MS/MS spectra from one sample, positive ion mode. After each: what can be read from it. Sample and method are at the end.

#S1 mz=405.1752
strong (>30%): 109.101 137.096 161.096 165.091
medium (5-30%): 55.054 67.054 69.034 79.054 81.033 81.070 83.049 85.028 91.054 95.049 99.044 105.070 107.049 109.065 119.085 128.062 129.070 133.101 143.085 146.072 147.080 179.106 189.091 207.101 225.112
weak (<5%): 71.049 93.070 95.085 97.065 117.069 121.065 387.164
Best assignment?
C18H29O10+; most likely C18H28O10 as [M+H]+. No structure assigned. Estimated probability 0.97. Energy setting: 27.5.
Peaks: 387.164: C18H27O9+; 225.112: C12H17O4+; 207.101: C12H15O3+; 189.091: C12H13O2+; 179.106: C11H15O2+; 165.091: C10H13O2+; 161.096: C11H13O+; 147.080: C10H11O+; 143.085: C11H11+; 137.096: C9H13O+; 133.101: C10H13+; 129.070: C10H9+; 128.062: C10H8+•; 119.085: C9H11+; 109.101: C8H13+; 109.065: C7H9O+; 107.049: C7H7O+; 105.070: C8H9+; 99.044: C5H7O2+; 95.085: C7H11+; 95.049: C6H7O+; 93.070: C7H9+; 91.054: C7H7+; 85.028: C4H5O2+; 83.049: C5H7O+; 81.070: C6H9+; 81.033: C5H5O+; 79.054: C6H7+; 69.034: C4H5O+; 67.054: C5H7+; 55.054: C4H7+

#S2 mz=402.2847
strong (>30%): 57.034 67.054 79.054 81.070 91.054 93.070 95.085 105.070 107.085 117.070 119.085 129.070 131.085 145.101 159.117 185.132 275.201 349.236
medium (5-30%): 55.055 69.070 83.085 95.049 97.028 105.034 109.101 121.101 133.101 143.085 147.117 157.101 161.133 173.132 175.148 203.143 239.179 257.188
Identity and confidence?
C21H40NO6+; most likely C21H36O6 as [M+NH4]+. No structure assigned. Estimated probability 0.95. Energy setting: 27.5.
Peaks: 349.236: C21H33O4+; 275.201: C18H27O2+; 239.179: C18H23+; 203.143: C14H19O+; 185.132: C14H17+; 175.148: C13H19+; 173.132: C13H17+; 161.133: C12H17+; 159.117: C12H15+; 157.101: C12H13+; 147.117: C11H15+; 145.101: C11H13+; 143.085: C11H11+; 133.101: C10H13+; 131.085: C10H11+; 129.070: C10H9+; 121.101: C9H13+; 119.085: C9H11+; 117.070: C9H9+; 109.101: C8H13+; 107.085: C8H11+; 105.070: C8H9+; 105.034: C7H5O+; 97.028: C5H5O2+; 95.085: C7H11+; 95.049: C6H7O+; 93.070: C7H9+; 91.054: C7H7+; 83.085: C6H11+; 81.070: C6H9+; 79.054: C6H7+; 69.070: C5H9+; 67.054: C5H7+; 57.034: C3H5O+; 55.055: C4H7+

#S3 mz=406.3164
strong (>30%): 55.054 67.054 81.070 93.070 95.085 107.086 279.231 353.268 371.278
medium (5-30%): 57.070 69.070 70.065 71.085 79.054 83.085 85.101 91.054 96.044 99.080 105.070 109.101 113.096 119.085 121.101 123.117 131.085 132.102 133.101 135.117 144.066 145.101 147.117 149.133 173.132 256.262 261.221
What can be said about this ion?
Ion formula C21H44NO6+; adduct and structure open. Estimated probability 1.00. Energy setting: 27.5.
Peaks: 371.278: C21H39O5+; 353.268: C21H37O4+; 279.231: C18H31O2+; 261.221: C18H29O+; 256.262: C16H34NO+; 173.132: C13H17+; 149.133: C11H17+; 147.117: C11H15+; 145.101: C11H13+; 135.117: C10H15+; 133.101: C10H13+; 131.085: C10H11+; 123.117: C9H15+; 121.101: C9H13+; 119.085: C9H11+; 113.096: C7H13O+; 109.101: C8H13+; 107.086: C8H11+; 105.070: C8H9+; 99.080: C6H11O+; 95.085: C7H11+; 93.070: C7H9+; 91.054: C7H7+; 85.101: C6H13+; 83.085: C6H11+; 81.070: C6H9+; 79.054: C6H7+; 71.085: C5H11+; 69.070: C5H9+; 67.054: C5H7+; 57.070: C4H9+; 55.054: C4H7+

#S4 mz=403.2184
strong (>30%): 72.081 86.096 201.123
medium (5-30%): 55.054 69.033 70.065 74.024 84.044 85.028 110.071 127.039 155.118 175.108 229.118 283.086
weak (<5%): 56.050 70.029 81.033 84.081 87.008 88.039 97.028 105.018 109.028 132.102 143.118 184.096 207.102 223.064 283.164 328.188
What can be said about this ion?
C17H31N4O7+; most likely C17H30N4O7 as [M+H]+. No structure assigned. Estimated probability 0.96. Energy setting: 27.5.
Peaks: 229.118: C10H17N2O4+; 201.123: C9H17N2O3+; 175.108: C7H15N2O3+; 155.118: C8H15N2O+; 127.039: C6H7O3+; 110.071: C5H8N3+; 87.008: C3H3O3+; 86.096: C5H12N+; 85.028: C4H5O2+; 84.044: C4H6NO+; 74.024: C2H4NO2+; 72.081: C4H10N+; 70.065: C4H8N+; 69.033: C4H5O+; 55.054: C4H7+

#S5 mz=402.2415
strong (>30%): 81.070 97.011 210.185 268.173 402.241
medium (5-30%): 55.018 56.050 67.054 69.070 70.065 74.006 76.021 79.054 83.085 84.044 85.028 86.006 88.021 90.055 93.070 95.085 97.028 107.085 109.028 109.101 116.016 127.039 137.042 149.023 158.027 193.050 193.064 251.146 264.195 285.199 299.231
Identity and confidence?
Level 4: C19H35N3O4S | [M+H]+. Energy setting: 27.5.
Peaks: 402.241: precursor; 285.199: C15H29N2OS+; 268.173: C15H26NOS+; 264.195: C16H26NO2+; 251.146: C15H23OS+; 210.185: C13H24NO+; 193.050: C10H9O4+; 158.027: C6H8NO2S+; 149.023: C8H5O3+; 137.042: C8H9S+; 127.039: C6H7O3+; 116.016: C4H6NOS+; 109.101: C8H13+; 109.028: C6H5O2+; 107.085: C8H11+; 97.028: C5H5O2+; 97.011: C5H5S+; 95.085: C7H11+; 93.070: C7H9+; 90.055: C3H8NO2+; 88.021: C3H6NS+; 86.006: C3H4NS+; 85.028: C4H5O2+; 84.044: C4H6NO+; 83.085: C6H11+; 81.070: C6H9+; 79.054: C6H7+; 76.021: C2H6NS+; 74.006: C2H4NS+; 70.065: C4H8N+; 69.070: C5H9+; 67.054: C5H7+; 56.050: C3H6N+; 55.018: C3H3O+

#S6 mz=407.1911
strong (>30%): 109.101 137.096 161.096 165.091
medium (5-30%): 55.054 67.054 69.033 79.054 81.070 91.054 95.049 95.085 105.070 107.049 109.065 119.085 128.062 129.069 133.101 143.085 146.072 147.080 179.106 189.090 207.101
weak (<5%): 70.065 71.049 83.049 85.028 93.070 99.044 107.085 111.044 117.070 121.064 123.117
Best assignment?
Ion formula C18H31O10+; adduct and structure open. Estimated probability 0.92. Energy setting: 27.5.
Peaks: 207.101: C12H15O3+; 189.090: C12H13O2+; 179.106: C11H15O2+; 165.091: C10H13O2+; 161.096: C11H13O+; 147.080: C10H11O+; 143.085: C11H11+; 137.096: C9H13O+; 133.101: C10H13+; 129.069: C10H9+; 119.085: C9H11+; 109.101: C8H13+; 109.065: C7H9O+; 107.085: C8H11+; 107.049: C7H7O+; 105.070: C8H9+; 95.085: C7H11+; 95.049: C6H7O+; 93.070: C7H9+; 91.054: C7H7+; 83.049: C5H7O+; 81.070: C6H9+; 79.054: C6H7+; 71.049: C4H7O+; 69.033: C4H5O+; 67.054: C5H7+; 55.054: C4H7+

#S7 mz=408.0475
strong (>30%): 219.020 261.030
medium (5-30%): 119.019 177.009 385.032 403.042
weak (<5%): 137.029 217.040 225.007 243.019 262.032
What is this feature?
No confident match or formula. Energy setting: 27.5.

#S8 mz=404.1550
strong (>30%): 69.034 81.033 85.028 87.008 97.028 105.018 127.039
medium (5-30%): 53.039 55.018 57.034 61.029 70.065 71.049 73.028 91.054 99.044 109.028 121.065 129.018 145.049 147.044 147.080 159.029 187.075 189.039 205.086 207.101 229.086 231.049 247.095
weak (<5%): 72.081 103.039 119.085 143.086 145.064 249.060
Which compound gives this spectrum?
Ion formula C17H26NO10+; adduct and structure open. Estimated probability 1.00. Energy setting: 27.5.
Peaks: 249.060: C9H13O8+; 231.049: C9H11O7+; 229.086: C14H13O3+; 207.101: C12H15O3+; 205.086: C12H13O3+; 189.039: C7H9O6+; 187.075: C12H11O2+; 159.029: C6H7O5+; 147.080: C10H11O+; 147.044: C9H7O2+; 145.064: C10H9O+; 145.049: C6H9O4+; 129.018: C5H5O4+; 127.039: C6H7O3+; 121.065: C8H9O+; 119.085: C9H11+; 109.028: C6H5O2+; 105.018: C3H5O4+; 103.039: C4H7O3+; 99.044: C5H7O2+; 97.028: C5H5O2+; 91.054: C7H7+; 87.008: C3H3O3+; 85.028: C4H5O2+; 81.033: C5H5O+; 73.028: C3H5O2+; 71.049: C4H7O+; 69.034: C4H5O+; 61.029: C2H5O2+; 57.034: C3H5O+; 55.018: C3H3O+; 53.039: C4H5+

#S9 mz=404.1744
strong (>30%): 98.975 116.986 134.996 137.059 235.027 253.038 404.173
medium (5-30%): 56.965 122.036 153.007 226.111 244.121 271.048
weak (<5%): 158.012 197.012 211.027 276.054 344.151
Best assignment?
Unassigned. Energy setting: 27.5.

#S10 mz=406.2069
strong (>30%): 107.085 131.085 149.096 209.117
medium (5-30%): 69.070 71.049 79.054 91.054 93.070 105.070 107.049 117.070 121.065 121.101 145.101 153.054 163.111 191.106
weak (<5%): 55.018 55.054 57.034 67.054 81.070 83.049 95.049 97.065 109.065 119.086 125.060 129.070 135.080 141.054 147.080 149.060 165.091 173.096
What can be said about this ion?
C18H32NO9+; most likely C18H28O9 as [M+NH4]+. No structure assigned. Estimated probability 0.96. Energy setting: 27.5.
Peaks: 209.117: C12H17O3+; 191.106: C12H15O2+; 163.111: C11H15O+; 153.054: C8H9O3+; 149.096: C10H13O+; 145.101: C11H13+; 131.085: C10H11+; 121.101: C9H13+; 121.065: C8H9O+; 119.086: C9H11+; 117.070: C9H9+; 107.085: C8H11+; 107.049: C7H7O+; 105.070: C8H9+; 93.070: C7H9+; 91.054: C7H7+; 79.054: C6H7+; 71.049: C4H7O+; 69.070: C5H9+
Chance of each structure for C18H28O9 [M+NH4]+: CC=CC(CC1C(=O)CCC1CC(=O)O)OC1OC(CO)C(O)C(O)C1O: 14%; beta-Glucopyranosyl-11-hydroxyjasmonic acid, CC(C=CCC1C(=O)CCC1CC(=O)O)OC1OC(CO)C(O)C(O)C1O: 14%; O=C(O)CC1CCC(=O)C1CCC=CCOC1OC(CO)C(O)C(O)C1O: 9%; O=C(O)CC1CCC(=O)C1CC=CCCOC1C(CO)OC(O)C(O)C1O: 5%; not listed: 58%

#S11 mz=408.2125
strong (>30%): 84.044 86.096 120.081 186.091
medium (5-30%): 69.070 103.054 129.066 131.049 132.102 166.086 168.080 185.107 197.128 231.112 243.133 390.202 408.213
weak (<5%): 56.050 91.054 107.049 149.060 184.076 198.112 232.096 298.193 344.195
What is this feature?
C20H30N3O6+; most likely C20H29N3O6 as [M+H]+. No structure assigned. Estimated probability 0.98. Energy setting: 27.5.
Peaks: 408.213: precursor; 390.202: C20H28N3O5+; 344.195: C19H26N3O3+; 243.133: C11H19N2O4+; 232.096: C13H14NO3+; 231.112: C13H15N2O2+; 197.128: C10H17N2O2+; 186.091: C12H12NO+; 185.107: C12H13N2+; 168.080: C12H10N+; 166.086: C9H12NO2+; 132.102: C6H14NO2+; 131.049: C9H7O+; 129.066: C5H9N2O2+; 120.081: C8H10N+; 103.054: C8H7+; 86.096: C5H12N+; 84.044: C4H6NO+; 69.070: C5H9+
Chance of each structure for C20H29N3O6 [M+H]+: CC(C)CC(NC(=O)C(N)CCC(=O)NC(Cc1ccccc1)C(=O)O)C(=O)O (in silico): 11%; CCC(C)C(NC(=O)C(N)CCC(=O)NC(Cc1ccccc1)C(=O)O)C(=O)O (in silico): 3%; not listed: 86%

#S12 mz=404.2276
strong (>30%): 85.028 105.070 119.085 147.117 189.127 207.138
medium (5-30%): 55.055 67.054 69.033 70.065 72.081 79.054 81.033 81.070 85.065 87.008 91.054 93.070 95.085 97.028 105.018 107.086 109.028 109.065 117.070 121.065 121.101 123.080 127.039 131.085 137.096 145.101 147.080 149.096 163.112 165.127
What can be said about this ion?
C19H34NO8+; most likely C19H30O8 as [M+NH4]+. No structure assigned. Estimated probability 0.98. Energy setting: 27.5.
Peaks: 207.138: C13H19O2+; 189.127: C13H17O+; 165.127: C11H17O+; 163.112: C11H15O+; 149.096: C10H13O+; 147.117: C11H15+; 147.080: C10H11O+; 145.101: C11H13+; 137.096: C9H13O+; 131.085: C10H11+; 127.039: C6H7O3+; 123.080: C8H11O+; 121.101: C9H13+; 121.065: C8H9O+; 119.085: C9H11+; 117.070: C9H9+; 109.065: C7H9O+; 109.028: C6H5O2+; 107.086: C8H11+; 105.070: C8H9+; 105.018: C3H5O4+; 97.028: C5H5O2+; 95.085: C7H11+; 93.070: C7H9+; 91.054: C7H7+; 87.008: C3H3O3+; 85.065: C5H9O+; 85.028: C4H5O2+; 81.070: C6H9+; 81.033: C5H5O+; 79.054: C6H7+; 69.033: C4H5O+; 67.054: C5H7+; 55.055: C4H7+

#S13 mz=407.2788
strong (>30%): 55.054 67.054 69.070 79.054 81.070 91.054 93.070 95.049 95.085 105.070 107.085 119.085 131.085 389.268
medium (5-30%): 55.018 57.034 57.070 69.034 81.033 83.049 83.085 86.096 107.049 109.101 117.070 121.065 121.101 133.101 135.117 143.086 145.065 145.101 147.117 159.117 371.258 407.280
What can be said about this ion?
Level 4: C24H39O5+. Energy setting: 27.5.
Peaks: 407.280: precursor; 389.268: C24H37O4+; 371.258: C24H35O3+; 159.117: C12H15+; 147.117: C11H15+; 145.101: C11H13+; 145.065: C10H9O+; 143.086: C11H11+; 135.117: C10H15+; 133.101: C10H13+; 131.085: C10H11+; 121.101: C9H13+; 121.065: C8H9O+; 119.085: C9H11+; 117.070: C9H9+; 109.101: C8H13+; 107.085: C8H11+; 107.049: C7H7O+; 105.070: C8H9+; 95.085: C7H11+; 95.049: C6H7O+; 93.070: C7H9+; 91.054: C7H7+; 83.085: C6H11+; 83.049: C5H7O+; 81.070: C6H9+; 81.033: C5H5O+; 79.054: C6H7+; 69.070: C5H9+; 69.034: C4H5O+; 67.054: C5H7+; 57.070: C4H9+; 57.034: C3H5O+; 55.054: C4H7+; 55.018: C3H3O+

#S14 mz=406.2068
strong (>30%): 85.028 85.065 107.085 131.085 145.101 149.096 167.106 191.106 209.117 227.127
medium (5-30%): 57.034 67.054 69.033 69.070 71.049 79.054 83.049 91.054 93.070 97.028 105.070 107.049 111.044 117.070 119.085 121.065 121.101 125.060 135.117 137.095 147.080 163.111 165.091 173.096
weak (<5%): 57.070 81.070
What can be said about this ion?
Putatively 12:4+3O fatty acyl hexoside (C18H28O9, [M+NH4]+): O=C(O)CC1CCC(=O)C1CC=CCCOC1OC(CO)C(O)C(O)C1O No standard was run, so an isomer is possible. Energy setting: 27.5.
Peaks: 227.127: C12H19O4+; 209.117: C12H17O3+; 191.106: C12H15O2+; 173.096: C12H13O+; 167.106: C10H15O2+; 165.091: C10H13O2+; 163.111: C11H15O+; 149.096: C10H13O+; 147.080: C10H11O+; 145.101: C11H13+; 137.095: C9H13O+; 131.085: C10H11+; 125.060: C7H9O2+; 121.101: C9H13+; 121.065: C8H9O+; 119.085: C9H11+; 117.070: C9H9+; 111.044: C6H7O2+; 107.085: C8H11+; 107.049: C7H7O+; 105.070: C8H9+; 93.070: C7H9+; 91.054: C7H7+; 85.065: C5H9O+; 85.028: C4H5O2+; 83.049: C5H7O+; 81.070: C6H9+; 79.054: C6H7+; 71.049: C4H7O+; 69.070: C5H9+; 69.033: C4H5O+; 67.054: C5H7+; 57.070: C4H9+

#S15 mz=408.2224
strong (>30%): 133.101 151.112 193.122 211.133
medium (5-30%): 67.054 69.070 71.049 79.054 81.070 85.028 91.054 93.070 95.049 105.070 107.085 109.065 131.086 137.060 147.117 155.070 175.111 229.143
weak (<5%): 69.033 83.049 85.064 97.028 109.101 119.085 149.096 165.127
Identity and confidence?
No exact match. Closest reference: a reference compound, CC(=O)CCC1=C(C)C(OC2OC(CO)C(O)C(O)C2O)C(O)CC1(C)C ([M+NH4]+ 406.2435), shifted by +1.9793 (+O -CH2). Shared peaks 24, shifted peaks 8. So [M+NH4]+ of C18H30O9. The formula is firmer than the structure. Energy setting: 27.5.
Peaks: 229.143: C12H21O4+; 211.133: C12H19O3+; 193.122: C12H17O2+; 175.111: C12H15O+; 165.127: C11H17O+; 151.112: C10H15O+; 149.096: C10H13O+; 147.117: C11H15+; 137.060: C8H9O2+; 133.101: C10H13+; 131.086: C10H11+; 119.085: C9H11+; 109.101: C8H13+; 109.065: C7H9O+; 107.085: C8H11+; 105.070: C8H9+; 97.028: C5H5O2+; 95.049: C6H7O+; 93.070: C7H9+; 91.054: C7H7+; 85.028: C4H5O2+; 83.049: C5H7O+; 81.070: C6H9+; 79.054: C6H7+; 71.049: C4H7O+; 69.070: C5H9+; 69.033: C4H5O+; 67.054: C5H7+

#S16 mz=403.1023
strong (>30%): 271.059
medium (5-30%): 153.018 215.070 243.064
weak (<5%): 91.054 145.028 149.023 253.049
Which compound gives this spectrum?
Ion formula C20H19O9+; adduct and structure open. Estimated probability 1.00. Energy setting: 27.5.
Peaks: 271.059: C15H11O5+; 243.064: C14H11O4+; 215.070: C13H11O3+; 153.018: C7H5O4+

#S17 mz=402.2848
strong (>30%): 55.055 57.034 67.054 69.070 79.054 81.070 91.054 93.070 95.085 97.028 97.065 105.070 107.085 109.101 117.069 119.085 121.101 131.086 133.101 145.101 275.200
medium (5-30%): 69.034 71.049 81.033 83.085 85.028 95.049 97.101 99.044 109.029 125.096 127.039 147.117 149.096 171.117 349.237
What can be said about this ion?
C21H40NO6+; most likely C21H36O6 as [M+NH4]+. No structure assigned. Estimated probability 0.94. Energy setting: 27.5.
Peaks: 349.237: C21H33O4+; 275.200: C18H27O2+; 171.117: C13H15+; 149.096: C10H13O+; 147.117: C11H15+; 145.101: C11H13+; 133.101: C10H13+; 131.086: C10H11+; 127.039: C6H7O3+; 125.096: C8H13O+; 121.101: C9H13+; 119.085: C9H11+; 117.069: C9H9+; 109.101: C8H13+; 109.029: C6H5O2+; 107.085: C8H11+; 105.070: C8H9+; 99.044: C5H7O2+; 97.101: C7H13+; 97.065: C6H9O+; 97.028: C5H5O2+; 95.085: C7H11+; 95.049: C6H7O+; 93.070: C7H9+; 91.054: C7H7+; 85.028: C4H5O2+; 83.085: C6H11+; 81.070: C6H9+; 81.033: C5H5O+; 79.054: C6H7+; 71.049: C4H7O+; 69.070: C5H9+; 69.034: C4H5O+; 67.054: C5H7+; 57.034: C3H5O+; 55.055: C4H7+

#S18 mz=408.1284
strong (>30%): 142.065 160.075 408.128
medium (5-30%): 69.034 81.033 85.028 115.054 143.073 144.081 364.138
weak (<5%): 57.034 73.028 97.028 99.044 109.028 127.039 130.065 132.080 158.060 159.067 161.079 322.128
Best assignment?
Ion formula C19H22NO9+; adduct and structure open. Estimated probability 0.95. Energy setting: 27.5.
Peaks: 408.128: precursor; 364.138: C18H22NO7+; 160.075: C10H10NO+; 144.081: C10H10N+; 142.065: C10H8N+; 132.080: C9H10N+; 130.065: C9H8N+; 127.039: C6H7O3+; 115.054: C9H7+; 85.028: C4H5O2+; 81.033: C5H5O+; 69.034: C4H5O+

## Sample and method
Organism listed for the study: Glycine max
Acquired on: Q Exactive
Project: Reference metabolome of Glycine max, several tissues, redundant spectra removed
